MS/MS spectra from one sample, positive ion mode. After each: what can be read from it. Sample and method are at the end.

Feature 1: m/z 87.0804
53.0028 : 5, 56.9651 : 4, 59.0494 : 13 [C3H7O+], 68.9822 : 4, 69.0336 : 40, 69.0700 : 100 [C5H9+], 72.0445 : 6, 83.9087 : 3, 87.0805 : 25 [C5H11O+ precursor]
C5H11O+; most likely C5H10O as [M+H]+. No structure assigned. Observed at 6.6 min.
Ranked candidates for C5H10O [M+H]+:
- 20% 2-methyl-3-buten-2-ol, C=CC(C)(C)O
- 8% Cyclopentanol, OC1CCCC1
- 3% 2-Pentanone, CCCC(C)=O
- 3% Isovaleraldehyde, CC(C)CC=O
- 3% 2-methylbutanal, CCC(C)C=O
- 63% none of these

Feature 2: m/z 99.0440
53.0025 : 1, 53.0390 : 26 [C4H5+], 55.0545 : 1, 56.9425 : 2, 56.9651 : 3, 57.0339 : 6 [C3H5O+], 57.9352 : 7, 57.9429 : 1, 61.0287 : 1, 69.0336 : 55 [C4H5O+], 71.0492 : 26 [C4H7O+], 72.9371 : 2, 73.9377 : 2, 78.9971 : 1, 79.0543 : 2, 80.9450 : 1, 81.0336 : 12 [C5H5O+], 81.0699 : 9, 90.9477 : 1, 91.9482 : 1, 97.0077 : 11, 99.0441 : 100 [C5H7O2+ precursor]
Ion formula C5H7O2+; adduct and structure open. Observed at 6.6 min.
Ranked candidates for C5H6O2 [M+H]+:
- 6% Furfuryl alcohol, OCc1ccco1
- 6% 2-oxopent-3-enal, CC=CC(=O)C=O
- 3% 2H-pyran-5-one, O=C1C=CCOC1
- 85% none of these

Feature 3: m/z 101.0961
53.0390 : 2, 55.0181 : 2, 55.0546 : 64 [C4H7+], 56.9425 : 2, 56.9651 : 2, 56.9680 : 1, 57.0702 : 7 [C4H9+], 59.0494 : 25 [C3H7O+], 59.9306 : 7, 69.0337 : 10, 72.9372 : 4, 73.0396 : 2, 73.0648 : 72 [C4H9O+], 83.0491 : 6, 83.0855 : 100 [C6H11+], 90.9476 : 3, 91.0019 : 2, 91.0075 : 2, 101.0961 : 24 [C6H13O+ precursor]
C6H13O+; most likely C6H12O as [M+H]+. No structure assigned. Observed at 6.6 min.

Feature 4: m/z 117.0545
53.0389 : 3, 57.0337 : 3, 57.9351 : 24, 59.0494 : 1, 59.9305 : 1, 69.0336 : 100 [C4H5O+], 71.0126 : 1, 71.0492 : 17 [C4H7O+], 72.0444 : 2, 72.9371 : 2, 73.0284 : 2, 75.0440 : 1, 75.9251 : 2, 75.9452 : 2, 80.9450 : 4, 81.0337 : 3, 90.9475 : 1, 93.9558 : 1, 98.9612 : 1, 98.9846 : 1, 99.0440 : 13 [C5H7O2+], 117.0545 : 11 [C5H9O3+ precursor]
C5H9O3+; most likely C5H8O3 as [M+H]+. No structure assigned. Observed at 6.6 min.

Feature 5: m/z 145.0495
53.0389 : 8 [C4H5+], 55.0181 : 5 [C3H3O+], 57.0338 : 8 [C3H5O+], 61.0286 : 3, 69.0336 : 4, 71.0127 : 3, 71.0492 : 30 [C4H7O+], 73.0468 : 2, 81.0335 : 11 [C5H5O+], 83.0127 : 12 [C4H3O2+], 84.9597 : 7, 85.0284 : 17 [C4H5O2+], 87.0076 : 11 [C3H3O3+], 91.0576 : 4, 99.0440 : 100 [C5H7O2+], 101.0232 : 5 [C4H5O3+], 109.0283 : 3, 116.9661 : 22, 121.9663 : 10, 126.9556 : 3, 127.0389 : 37 [C6H7O3+], 145.0495 : 63 [C6H9O4+ precursor]
Ion formula C6H9O4+; adduct and structure open. Observed at 6.6 min.

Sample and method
Source: Homo sapiens
Material: breast milk
Method: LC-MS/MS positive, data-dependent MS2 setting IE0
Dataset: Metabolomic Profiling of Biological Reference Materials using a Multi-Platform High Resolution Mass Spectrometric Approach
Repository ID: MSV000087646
